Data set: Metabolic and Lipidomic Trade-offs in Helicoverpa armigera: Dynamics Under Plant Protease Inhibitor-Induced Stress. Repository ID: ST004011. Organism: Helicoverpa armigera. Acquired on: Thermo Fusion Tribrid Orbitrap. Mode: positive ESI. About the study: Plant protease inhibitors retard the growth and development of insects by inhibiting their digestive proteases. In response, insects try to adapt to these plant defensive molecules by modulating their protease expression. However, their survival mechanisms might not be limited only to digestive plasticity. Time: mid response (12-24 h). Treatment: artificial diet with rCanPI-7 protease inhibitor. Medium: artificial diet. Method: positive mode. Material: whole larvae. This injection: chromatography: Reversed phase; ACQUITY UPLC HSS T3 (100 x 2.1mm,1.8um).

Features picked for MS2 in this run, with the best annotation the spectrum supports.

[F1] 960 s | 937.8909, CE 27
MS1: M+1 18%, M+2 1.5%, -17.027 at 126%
above 30% of base peak: [578.5186,579.5220,580.5250 [C36H70NO4+],635.5887 [C41H79O4+],636.5947 [C40H78NO4+],637.5999,638.6030 [C40H80NO4+],662.6119,663.6155,664.6186 [C42H82NO4+]]
10-30%: [95.0851 [C7H11+],97.1007 [C7H13+],109.1007 [C8H13+],577.5161 [C32H69N2O6+],597.4804,607.5537,608.5548 [C38H74NO4+],625.5106,633.5776 [C36H77N2O6+],655.5591 [C38H75N2O6+],657.5756 [C38H77N2O6+],681.5739]
Annotation: Composition C58H117N2O6+; not identified further. Another ion of the same compound would help confirm this. (p = 0.97)

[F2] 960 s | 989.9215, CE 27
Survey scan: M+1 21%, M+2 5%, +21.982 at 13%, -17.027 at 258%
above 30% of base peak: [602.5187,603.5220 [C34H71N2O6+],604.5252 [C38H70NO4+],688.6281,689.6320 [C40H85N2O6+],690.6380 [C44H84NO4+],691.6469,692.6497 [C44H86NO4+]]
10-30%: [81.0695 [C6H9+],95.0851 [C7H11+],97.1008 [C7H13+],109.1007 [C8H13+],123.1161 [C9H15+],601.5157 [C34H69N2O6+],621.4811,687.6257,709.6061 [C42H81N2O6+]]
below 10%: [83.0851 [C6H11+],96.0883,121.1004 [C9H13+],264.2383,266.2541]
Annotation: Composition C62H121N2O6+; not identified further. Another ion of the same compound would help confirm this. (p = 0.97)

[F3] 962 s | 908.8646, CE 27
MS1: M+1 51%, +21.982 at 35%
above 30% of base peak: [551.5002 [C35H67O4+],607.5599 [C39H75O4+],635.5930 [C41H79O4+]]
10-30%: [95.0851 [C7H11+],579.5262 [C37H71O4+],606.5503,608.5662,609.5692]
below 10%: [81.0696 [C6H9+],83.0852 [C6H11+],85.1008 [C6H13+],97.1008 [C7H13+],109.1007 [C8H13+],111.1164,123.1162 [C9H15+],239.2355 [C16H31O+],523.4691 [C33H63O4+],578.5190,605.5463,634.5817,649.6085,663.6246 [C43H83O4+]]
Annotation: Best ion formula, uncertain: C57H114NO6+.

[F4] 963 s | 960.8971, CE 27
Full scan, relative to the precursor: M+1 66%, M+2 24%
above 30% of base peak: [575.5001 [C37H67O4+],603.5310 [C39H71O4+],661.6090 [C43H81O4+],663.6246 [C43H83O4+],687.6246 [C45H83O4+]]
10-30%: [81.0695 [C6H9+],95.0851 [C7H11+],109.1007 [C8H13+],265.2509 [C18H33O+],659.5938 [C43H79O4+]]
below 10%: [83.0852 [C6H11+],97.1008 [C7H13+],111.1164 [C8H15+],121.1006 [C9H13+],123.1162 [C9H15+],135.1162 [C10H15+],137.1318 [C10H17+],149.1316,151.1473,239.2355 [C16H31O+],263.2353 [C18H31O+],631.5614]
Annotation: Best ion formula, uncertain: C61H118NO6+.

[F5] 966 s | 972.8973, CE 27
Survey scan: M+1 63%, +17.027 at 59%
above 30% of base peak: [601.5154 [C39H69O4+],673.6089 [C44H81O4+],675.6245 [C44H83O4+]]
10-30%: [81.0691 [C6H9+],95.0851 [C7H11+],109.1006 [C8H13+]]
below 10%: [83.0852 [C6H11+],97.1008 [C7H13+],107.0845,111.1164 [C8H15+],121.1005 [C9H13+],123.1161 [C9H15+],135.1161 [C10H15+],137.1312,149.1316,245.2244 [C18H29+],263.2355 [C18H31O+],265.2510 [C18H33O+],339.2867,411.3804 [C26H51O3+],677.6397,699.6260]
Annotation: C62H118NO6+; most likely C62H114O6 as [M+NH4]+. No structure assigned. (p = 0.99)

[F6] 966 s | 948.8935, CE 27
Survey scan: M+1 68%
above 30% of base peak: [577.5154 [C37H69O4+],649.6089 [C42H81O4+],675.6243 [C44H83O4+]]
10-30%: [95.0851 [C7H11+],109.1007 [C8H13+],265.2509 [C18H33O+],591.5311 [C38H71O4+],605.5463 [C39H73O4+],647.5930 [C42H79O4+],661.6088 [C43H81O4+]]
below 10%: [81.0695 [C6H9+],83.0852 [C6H11+],85.1008 [C6H13+],97.1007 [C7H13+],111.1163 [C8H15+],121.1006 [C9H13+],123.1162 [C9H15+],239.2355 [C16H31O+],563.5006 [C36H67O4+],619.5618 [C40H75O4+],633.5786 [C41H77O4+],689.6400 [C45H85O4+]]
Annotation: Best ion formula, uncertain: C60H118NO6+.

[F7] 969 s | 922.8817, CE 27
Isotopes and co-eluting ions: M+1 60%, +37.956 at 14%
above 30% of base peak: [551.5001 [C35H67O4+],649.6087 [C42H81O4+]]
10-30%: [95.0851 [C7H11+],537.4846 [C34H65O4+],635.5927 [C41H79O4+],663.6243 [C43H83O4+],677.6403 [C44H85O4+]]
below 10%: [81.0695 [C6H9+],83.0852 [C6H11+],85.1007 [C6H13+],97.1006 [C7H13+],109.1007 [C8H13+],111.1162,123.1163 [C9H15+],239.2357 [C16H31O+],523.4691 [C33H63O4+],565.5151 [C36H69O4+],578.5185,579.5272 [C37H71O4+],621.5770 [C40H77O4+],622.5809 [C39H76NO4+],623.5864]
Annotation: C58H116NO6+; most likely C58H112O6 as [M+NH4]+. No structure assigned. Class: Glycerolipids. (p = 0.99)

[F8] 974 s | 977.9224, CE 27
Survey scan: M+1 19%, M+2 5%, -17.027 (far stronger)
above 30% of base peak: [95.0849 [C7H11+],604.5338,605.5385 [C34H73N2O6+],676.6278 [C43H82NO4+],677.6328 [C44H85O4+],678.6369 [C43H84NO4+],679.6492 [C44H87O4+],680.6501 [C43H86NO4+],704.6531 [C45H86NO4+]]
10-30%: [81.0693 [C6H9+],83.0849 [C6H11+],97.1006 [C7H13+],109.1004 [C8H13+],408.6951,577.5070 [C32H69N2O6+],578.5135 [C36H68NO4+],606.5417,623.4974,675.6213,695.5839 [C41H79N2O6+],697.6071 [C41H81N2O6+],703.6517]
Annotation: Composition C61H121N2O6+; not identified further. Another ion of the same compound would help confirm this. (p = 0.97)

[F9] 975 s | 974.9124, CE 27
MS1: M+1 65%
above 30% of base peak: [575.5002 [C37H67O4+],603.5311 [C39H71O4+],675.6249 [C44H83O4+],677.6402 [C44H85O4+]]
10-30%: [81.0696 [C6H9+],95.0852 [C7H11+],589.5158 [C38H69O4+],673.6089 [C44H81O4+],701.6404 [C46H85O4+]]
below 10%: [83.0852 [C6H11+],97.1008 [C7H13+],109.1007 [C8H13+],111.1164,121.1006 [C9H13+],123.1162 [C9H15+],135.1162 [C10H15+],137.1318,263.2355 [C18H31O+],265.2511 [C18H33O+],617.5471 [C40H73O4+],687.6250 [C45H83O4+],689.6400]
Annotation: Best ion formula, uncertain: C62H120NO6+.

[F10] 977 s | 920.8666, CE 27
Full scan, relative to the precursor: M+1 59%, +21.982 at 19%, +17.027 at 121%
above 30% of base peak: [577.5150 [C37H69O4+],619.5609 [C40H75O4+],621.5764 [C40H77O4+],647.5934 [C42H79O4+]]
10-30%: [81.0694 [C6H9+],95.0851 [C7H11+],97.1004 [C7H13+],109.1005 [C8H13+],123.1160 [C9H15+],265.2506 [C18H33O+],549.4841 [C35H65O4+],563.5001 [C36H67O4+],591.5298 [C38H71O4+],605.5473 [C39H73O4+],633.5783 [C41H77O4+],649.6104 [C42H81O4+],661.6095 [C43H81O4+]]
below 10%: [83.0850 [C6H11+],111.1161 [C8H15+],137.1317 [C10H17+],535.4697 [C34H63O4+],675.6214 [C44H83O4+]]
Annotation: Best ion formula, uncertain: C58H114NO6+.

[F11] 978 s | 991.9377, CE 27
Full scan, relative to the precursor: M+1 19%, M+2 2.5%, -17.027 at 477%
above 30% of base peak: [604.5341,605.5377 [C34H73N2O6+],606.5410 [C38H72NO4+],623.4966,690.6425 [C44H84NO4+],691.6467,692.6501 [C44H86NO4+]]
10-30%: [81.0695 [C6H9+],95.0851 [C7H11+],97.1007 [C7H13+],109.1006 [C8H13+],265.2511 [C18H33O+],601.5163 [C34H69N2O6+],603.5326 [C34H71N2O6+],689.6381,693.6627,694.6641 [C44H88NO4+],709.6067 [C42H81N2O6+],711.6218 [C42H83N2O6+]]
below 10%: [83.0851 [C6H11+],266.2542,687.6243 [C40H83N2O6+]]
Annotation: Composition C62H123N2O6+; not identified further. Another ion of the same compound would help confirm this. (p = 0.98)

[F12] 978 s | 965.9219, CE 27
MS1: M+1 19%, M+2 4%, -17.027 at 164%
above 30% of base peak: [578.5186,579.5220,580.5249,597.4818,663.6196 [C43H83O4+],664.6251 [C42H82NO4+],665.6312,666.6338 [C42H84NO4+],683.5905 [C40H79N2O6+],690.6428,691.6466,692.6498 [C44H86NO4+]]
10-30%: [81.0695 [C6H9+],95.0851 [C7H11+],97.1007 [C7H13+],577.5145 [C32H69N2O6+],603.5303 [C34H71N2O6+],607.5526,625.5131,661.6083 [C38H81N2O6+],685.6060 [C40H81N2O6+],709.6068]
Annotation: Composition C60H121N2O6+; not identified further. Another ion of the same compound would help confirm this. (p = 0.97)

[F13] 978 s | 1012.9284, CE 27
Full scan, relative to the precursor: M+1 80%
above 30% of base peak: [599.4996 [C39H67O4+],657.5782 [C43H77O4+],715.6552 [C47H87O4+]]
10-30%: [81.0695 [C6H9+],95.0851 [C7H11+],263.2350 [C18H31O+]]
below 10%: [83.0849,93.0692 [C7H9+],97.1004 [C7H13+],109.1008 [C8H13+],111.1161,121.1003 [C9H13+],123.1158 [C9H15+],133.1000 [C10H13+],137.1316,151.1471,163.1469,245.2238,321.3129 [C22H41O+],453.4272,601.5125,713.6354 [C47H85O4+]]
Annotation: C65H122NO6+; most likely C65H118O6 as [M+NH4]+. No structure assigned. (p = 0.97)

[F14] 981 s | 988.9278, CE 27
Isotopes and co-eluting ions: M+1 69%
above 30% of base peak: [603.5311 [C39H71O4+],689.6404 [C45H85O4+]]
10-30%: [95.0851 [C7H11+],575.5005 [C37H67O4+],687.6249 [C45H83O4+],691.6555 [C45H87O4+]]
below 10%: [81.0696 [C6H9+],83.0852 [C6H11+],97.1008 [C7H13+],109.1007 [C8H13+],111.1164,121.1006 [C9H13+],123.1162 [C9H15+],135.1162 [C10H15+],137.1318,149.1317,247.2405,263.2354,265.2510 [C18H33O+],631.5626,659.5936,715.6560 [C47H87O4+]]
Annotation: Best ion formula, uncertain: C63H122NO6+.

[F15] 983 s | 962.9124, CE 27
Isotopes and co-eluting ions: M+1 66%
above 30% of base peak: [577.5156 [C37H69O4+],663.6245 [C43H83O4+],689.6401 [C45H85O4+]]
10-30%: [95.0851 [C7H11+],265.2509 [C18H33O+],605.5464 [C39H73O4+],661.6088 [C43H81O4+]]
below 10%: [81.0695 [C6H9+],83.0852 [C6H11+],85.1008,97.1008 [C7H13+],109.1007 [C8H13+],111.1164 [C8H15+],121.1006,123.1162 [C9H15+],135.1161,137.1317,151.1472,239.2355 [C16H31O+],247.2407,313.2715,633.5773]
Annotation: Best ion formula, uncertain: C61H120NO6+.

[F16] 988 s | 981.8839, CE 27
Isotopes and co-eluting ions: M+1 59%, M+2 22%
above 30% of base peak: [981.8743 [C62H118NaO6+ (precursor)]]
below 10%: [81.0540,109.0953,109.0999,226.9492,406.2021,406.2446,406.2780,406.3368,577.5151,599.4976 [C37H68NaO4+],605.5458,613.5143 [C38H70NaO4+],627.5260 [C39H72NaO4+],641.5458 [C40H74NaO4+],675.6258,677.6393,697.6047 [C44H82NaO4+],699.6203,703.6532,711.6185 [C45H84NaO4+],725.6382 [C46H86NaO4+]]
Annotation: Best ion formula, uncertain: C62H118NaO6+.

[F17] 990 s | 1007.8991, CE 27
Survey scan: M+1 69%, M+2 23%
above 30% of base peak: [1007.8908 [C64H120NaO6+ (precursor)]]
below 10%: [81.0694 [C6H9+],95.0848 [C7H11+],111.9865,126.1280,130.8633,131.9485,143.0750,431.8777,437.6504,577.2393,603.5296,625.5135 [C39H70NaO4+],653.5441 [C41H74NaO4+],703.6532,725.6376,727.6521,798.7264,915.3428,915.4604,939.8283 [C59H112NaO6+ loss of C5H8],992.8747]
Annotation: Best ion formula, uncertain: C64H120NaO6+.

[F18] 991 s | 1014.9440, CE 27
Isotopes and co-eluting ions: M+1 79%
above 30% of base peak: [601.5150 [C39H69O4+],715.6555 [C47H87O4+],717.6707 [C47H89O4+]]
10-30%: [81.0695 [C6H9+],95.0851 [C7H11+],97.1007 [C7H13+],109.1006 [C8H13+],629.5465 [C41H73O4+],659.5921 [C43H79O4+]]
below 10%: [83.0852 [C6H11+],121.1006 [C9H13+],123.1160 [C9H15+],135.1160 [C10H15+],137.1316 [C10H17+],149.1314 [C11H17+],245.2251 [C18H29+],263.2350 [C18H31O+],265.2508 [C18H33O+],453.4265 [C29H57O3+],575.5002 [C37H67O4+],687.6239 [C45H83O4+],719.6902 [C47H91O4+]]
Annotation: C65H124NO6+; most likely C65H120O6 as [M+NH4]+. No structure assigned. (p = 0.98)

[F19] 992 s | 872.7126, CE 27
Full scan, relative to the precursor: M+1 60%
above 30% of base peak: [184.0721 [C5H15NO4P+]]
10-30%: [575.4997 [C37H67O4+],599.4995]
below 10%: [81.0695,86.0960,95.0851,109.1006,123.1162,124.9991,185.0758,245.2245,263.2349,573.4838,872.7029 [C50H99NO8P+ (precursor)]]
Annotation: C50H99NO8P+; most likely C50H98NO8P as [M+H]+. No structure assigned. (p = 0.96)

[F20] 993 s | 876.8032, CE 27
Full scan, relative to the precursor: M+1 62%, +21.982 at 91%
above 30% of base peak: [577.5152 [C37H69O4+],603.5303 [C39H71O4+]]
10-30%: [575.4996 [C37H67O4+],579.5272 [C37H71O4+]]
below 10%: [81.0695 [C6H9+],83.0852,85.1007,95.0851 [C7H11+],97.1006,109.1007 [C8H13+],111.1161,121.1005 [C9H13+],123.1160,135.1161,149.1317,226.9499,239.2354,265.2508 [C18H33O+],339.2872,576.5013,578.5179,602.5177]
Annotation: C55H106NO6+; most likely C55H102O6 as [M+NH4]+. No structure assigned. (p = 0.97)
